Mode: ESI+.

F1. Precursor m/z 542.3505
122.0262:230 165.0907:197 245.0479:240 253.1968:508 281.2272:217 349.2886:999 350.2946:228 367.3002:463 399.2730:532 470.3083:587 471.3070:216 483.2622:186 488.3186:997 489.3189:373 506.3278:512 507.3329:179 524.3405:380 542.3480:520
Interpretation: Fragments: 488.3186 C29H46NO3S+, 349.2886 C26H37+. Likely formula C29H51NO6S ([M+H]+, ion C29H52NO6S+). Likely class: Steroids and steroid derivatives. Confidence 0.94. Eluted at 4.8 min.

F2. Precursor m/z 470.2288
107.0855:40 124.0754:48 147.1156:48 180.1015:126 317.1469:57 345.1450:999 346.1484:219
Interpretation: No confident match or formula. Eluted at 4.5 min.

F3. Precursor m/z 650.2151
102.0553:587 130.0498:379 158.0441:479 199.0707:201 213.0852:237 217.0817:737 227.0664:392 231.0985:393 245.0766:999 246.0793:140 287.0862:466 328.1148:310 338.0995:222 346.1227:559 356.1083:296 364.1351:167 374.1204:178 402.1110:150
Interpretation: Fragments: 245.0766 C9H13N2O6+, 231.0985 C9H15N2O5+, 227.0664 C9H11N2O5+, 217.0817 C8H13N2O5+, 158.0441 C6H8NO4+, 102.0553 C4H8NO2+. Likely formula C24H35N5O16 ([M+H]+, ion C24H36N5O16+). Confidence 0.95. Eluted at 0.5 min.
Candidates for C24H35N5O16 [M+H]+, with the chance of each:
  CC(=O)NC(CC(=O)O)C(=O)NC(CCC(=O)O)C(=O)NC(CC(=O)O)C(=O)NC(CCC(=O)O)C(=O)NC(C(=O)O)C(C)O (in silico): 0.19
  something else: 0.81

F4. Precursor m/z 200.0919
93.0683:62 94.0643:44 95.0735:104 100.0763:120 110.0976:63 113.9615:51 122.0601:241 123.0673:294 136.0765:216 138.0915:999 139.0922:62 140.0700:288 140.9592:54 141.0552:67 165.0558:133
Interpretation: Main product ions: 140.0700 C7H10NO2+, 138.0915 C8H12NO+. Ion formula C9H14NO4+; adduct and structure open. Confidence 0.97. Eluted at 2.4 min.

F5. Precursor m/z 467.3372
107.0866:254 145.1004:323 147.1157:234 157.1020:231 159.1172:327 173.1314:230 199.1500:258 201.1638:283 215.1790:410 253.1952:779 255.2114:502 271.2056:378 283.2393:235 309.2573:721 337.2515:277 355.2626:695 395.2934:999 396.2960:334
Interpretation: Main product ions: 395.2934 C27H39O2+, 253.1952 C19H25+. Likely formula C27H46O6 ([M+H]+, ion C27H47O6+). Likely class: Steroids and steroid derivatives. Confidence 0.93. Eluted at 5.0 min.
Candidates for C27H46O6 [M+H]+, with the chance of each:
  CC(CCC(O)C(C)C1CCC2C3C(O)CC4CC(O)CCC4(C)C3CC(O)C12C)C(=O)O: 0.14
  CC(CCC(O)C(C)C1C(O)CC2C3C(O)CC4CC(O)CCC4(C)C3CCC21C)C(=O)O: 0.11
  CC(CCC(O)C(C)C1CC(O)C2C3C(O)CC4CC(O)CCC4(C)C3CCC12C)C(=O)O: 0.05
  CC(CCC(O)C(C)C(=O)O)C1C(O)CC2C3C(O)CC4CC(O)CCC4(C)C3CCC21C: 0.03
  CC(CCC(O)C(C)C(=O)O)C1CCC2C3C(O)CC4CC(O)CCC4(C)C3CC(O)C12C: 0.03
  something else: 0.64

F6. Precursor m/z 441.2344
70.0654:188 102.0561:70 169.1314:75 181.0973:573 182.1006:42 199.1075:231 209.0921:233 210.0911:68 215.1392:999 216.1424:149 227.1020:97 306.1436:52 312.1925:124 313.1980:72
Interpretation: Fragments: 312.1925 C15H26N3O4+, 215.1392 C10H19N2O3+, 209.0921 C10H13N2O3+, 199.1075 C9H15N2O3+, 181.0973 C9H13N2O2+, 70.0654 C4H8N+. Likely formula C20H32N4O7 ([M+H]+, ion C20H33N4O7+). Likely class: Polypeptides. Confidence 0.98. Eluted at 2.4 min.
Candidates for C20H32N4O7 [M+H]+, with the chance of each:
  CC(C)C(NC(=O)C1CCCN1C(=O)C1CCCN1C(=O)C(N)CCC(=O)O)C(=O)O (in silico): 0.19
  something else: 0.81

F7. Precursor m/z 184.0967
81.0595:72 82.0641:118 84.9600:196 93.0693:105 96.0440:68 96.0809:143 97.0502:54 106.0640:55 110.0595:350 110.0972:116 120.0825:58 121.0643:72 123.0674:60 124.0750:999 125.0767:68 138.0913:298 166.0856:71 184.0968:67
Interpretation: Assigned ions: 138.0913 C8H12NO+, 124.0750 C7H10NO+, 110.0595 C6H8NO+, 96.0809 C6H10N+. Likely formula C9H13NO3 ([M+H]+, ion C9H14NO3+). Confidence 0.95. Eluted at 3.1 min.

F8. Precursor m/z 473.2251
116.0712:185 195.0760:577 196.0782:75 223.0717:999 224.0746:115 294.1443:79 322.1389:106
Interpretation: Unassigned. Eluted at 2.2 min.

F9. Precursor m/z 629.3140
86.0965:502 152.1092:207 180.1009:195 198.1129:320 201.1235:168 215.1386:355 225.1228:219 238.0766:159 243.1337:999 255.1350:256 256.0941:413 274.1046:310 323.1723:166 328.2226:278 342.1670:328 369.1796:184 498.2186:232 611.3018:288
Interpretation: Peaks explained: 243.1337 C11H19N2O4+, 86.0965 C5H12N+. Likely formula C27H44N6O11 ([M+H]+, ion C27H45N6O11+). Confidence 0.96. Eluted at 3.6 min.

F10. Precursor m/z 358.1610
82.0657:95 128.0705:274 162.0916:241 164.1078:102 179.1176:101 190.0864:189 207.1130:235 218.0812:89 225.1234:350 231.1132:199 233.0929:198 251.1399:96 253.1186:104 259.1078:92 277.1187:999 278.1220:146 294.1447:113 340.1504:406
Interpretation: Fragments: 340.1504 C15H22N3O6+, 277.1187 C14H17N2O4+. Likely formula C15H23N3O7 ([M+H]+, ion C15H24N3O7+). Likely class: Carboxylic acids and derivatives. Confidence 0.77. Eluted at 0.3 min.

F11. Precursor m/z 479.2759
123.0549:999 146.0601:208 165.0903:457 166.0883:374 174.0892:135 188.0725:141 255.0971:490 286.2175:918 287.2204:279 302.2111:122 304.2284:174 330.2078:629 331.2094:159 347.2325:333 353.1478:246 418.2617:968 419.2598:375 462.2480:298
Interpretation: Main product ions: 286.2175 C19H28NO+, 255.0971 C11H15N2O5+, 165.0903 C10H13O2+, 123.0549 C6H7N2O+. Ion formula C25H39N2O7+; adduct and structure open. Confidence 0.92. Eluted at 5.1 min.

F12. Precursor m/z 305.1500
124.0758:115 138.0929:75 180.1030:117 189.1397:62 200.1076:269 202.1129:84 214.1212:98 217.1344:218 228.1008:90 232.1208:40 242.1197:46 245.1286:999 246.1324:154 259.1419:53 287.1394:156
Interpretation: Fragment formulas: 245.1286 C14H17N2O2+, 200.1076 C13H14NO+. Likely formula C16H20N2O4 ([M+H]+, ion C16H21N2O4+). Likely class: Pyrrolines. Confidence 0.97. Eluted at 3.8 min.
Candidates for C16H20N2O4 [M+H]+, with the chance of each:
  CCC1=C(C=C2NC(=O)C(CCC(=O)O)=C2C)NC(=O)C1C: 0.20
  CCC1C(=O)NC(C=C2NC(=O)C(CCC(=O)O)=C2C)=C1C: 0.17
  something else: 0.63

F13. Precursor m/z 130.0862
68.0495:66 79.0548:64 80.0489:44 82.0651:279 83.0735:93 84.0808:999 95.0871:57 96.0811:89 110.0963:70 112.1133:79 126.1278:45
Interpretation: Likely formula C6H11NO2 ([M+H]+, ion C6H12NO2+). Likely class: Carboxylic acids and derivatives. Confidence 0.94. Eluted at 0.3 min.

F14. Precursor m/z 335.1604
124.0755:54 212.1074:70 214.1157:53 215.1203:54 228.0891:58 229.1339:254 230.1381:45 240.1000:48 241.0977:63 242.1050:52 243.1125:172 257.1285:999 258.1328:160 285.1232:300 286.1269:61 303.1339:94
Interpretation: Fragments: 303.1339 C16H19N2O4+, 285.1232 C16H17N2O3+, 257.1285 C15H17N2O2+, 243.1125 C14H15N2O2+, 229.1339 C14H17N2O+, 212.1074 C14H14NO+. Likely formula C17H22N2O5 ([M+H]+, ion C17H23N2O5+). Confidence 0.95. Eluted at 4.0 min.

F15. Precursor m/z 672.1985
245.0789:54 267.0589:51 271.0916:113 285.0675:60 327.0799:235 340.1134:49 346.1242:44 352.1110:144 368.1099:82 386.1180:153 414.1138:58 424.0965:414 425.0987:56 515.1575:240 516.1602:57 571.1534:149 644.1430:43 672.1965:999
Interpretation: Likely formula C24H35N5O16 ([M+Na]+, ion C24H35N5NaO16+). Confidence 0.91. Eluted at 0.5 min.
Candidates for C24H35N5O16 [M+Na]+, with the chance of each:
  CC(=O)NC(CC(=O)O)C(=O)NC(CCC(=O)O)C(=O)NC(CC(=O)O)C(=O)NC(CCC(=O)O)C(=O)NC(C(=O)O)C(C)O (in silico): 0.22
  something else: 0.78

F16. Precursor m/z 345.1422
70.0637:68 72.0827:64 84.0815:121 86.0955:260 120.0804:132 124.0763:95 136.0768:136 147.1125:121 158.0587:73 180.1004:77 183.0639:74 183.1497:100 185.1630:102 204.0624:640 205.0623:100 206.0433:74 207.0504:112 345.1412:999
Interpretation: Ion formula C16H22N2NaO5+; adduct and structure open. Another ion of the same compound would help confirm this. Confidence 0.96. Eluted at 3.4 min.

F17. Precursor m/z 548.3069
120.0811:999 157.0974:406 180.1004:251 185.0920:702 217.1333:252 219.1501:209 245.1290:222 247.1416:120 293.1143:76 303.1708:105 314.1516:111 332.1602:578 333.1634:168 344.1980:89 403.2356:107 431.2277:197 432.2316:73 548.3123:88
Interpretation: Fragment formulas: 332.1602 C17H22N3O4+, 185.0920 C8H13N2O3+, 120.0811 C8H10N+. Likely formula C27H41N5O7 ([M+H]+, ion C27H42N5O7+). Likely class: Polypeptides. Confidence 0.96. Eluted at 3.6 min.
Candidates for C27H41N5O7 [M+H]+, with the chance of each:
  CC(C)C(NC(=O)C(NC(=O)C(Cc1ccccc1)NC(=O)C1CCCN1C(=O)C(N)CO)C(C)C)C(=O)O (in silico): 0.16
  something else: 0.84

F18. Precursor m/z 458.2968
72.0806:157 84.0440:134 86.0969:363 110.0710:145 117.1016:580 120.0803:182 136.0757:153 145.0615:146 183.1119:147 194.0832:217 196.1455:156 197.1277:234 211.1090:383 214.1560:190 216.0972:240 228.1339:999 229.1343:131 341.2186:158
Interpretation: Assigned ions: 228.1339 C10H18N3O3+, 117.1016 C5H13N2O+, 86.0969 C5H12N+. Likely formula C21H39N5O6 ([M+H]+, ion C21H40N5O6+). Confidence 0.94. Eluted at 3.3 min.
Candidates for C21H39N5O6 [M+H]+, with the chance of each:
  CC(C)CC(NC(=O)C(CCC(N)=O)NC(=O)C(N)C(C)C)C(=O)NC(C(=O)O)C(C)C (in silico): 0.11
  CCC(C)C(NC(=O)C(CCC(N)=O)NC(=O)C(N)C(C)C)C(=O)NC(C(=O)O)C(C)C (in silico): 0.03
  something else: 0.86

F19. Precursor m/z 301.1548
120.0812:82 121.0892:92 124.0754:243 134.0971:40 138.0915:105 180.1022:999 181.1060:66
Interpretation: Main product ions: 180.1022 C10H14NO2+, 124.0754 C7H10NO+. Ion formula C17H21N2O3+; adduct and structure open. Confidence 0.98. Eluted at 3.6 min.

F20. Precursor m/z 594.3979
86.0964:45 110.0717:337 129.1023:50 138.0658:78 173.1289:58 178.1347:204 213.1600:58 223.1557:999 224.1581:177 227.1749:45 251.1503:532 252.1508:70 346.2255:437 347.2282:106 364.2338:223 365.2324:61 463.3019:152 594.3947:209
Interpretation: Assigned ions: 251.1503 C12H19N4O2+, 223.1557 C11H19N4O+, 110.0717 C5H8N3+. Likely formula C29H51N7O6 ([M+H]+, ion C29H52N7O6+). Confidence 0.92. Eluted at 3.6 min.

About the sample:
Organism: Acinonyx jubatus
Acquired on: maXis
Preparation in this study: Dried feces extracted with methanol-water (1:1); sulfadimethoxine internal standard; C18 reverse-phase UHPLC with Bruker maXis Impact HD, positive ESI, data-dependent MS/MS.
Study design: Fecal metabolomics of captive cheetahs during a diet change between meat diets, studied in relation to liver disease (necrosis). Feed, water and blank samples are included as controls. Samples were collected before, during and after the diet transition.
Method: C18 positive ESI maXis
Health: healthy
Treatment: diet change to new meat diet
Material: feces
Dataset: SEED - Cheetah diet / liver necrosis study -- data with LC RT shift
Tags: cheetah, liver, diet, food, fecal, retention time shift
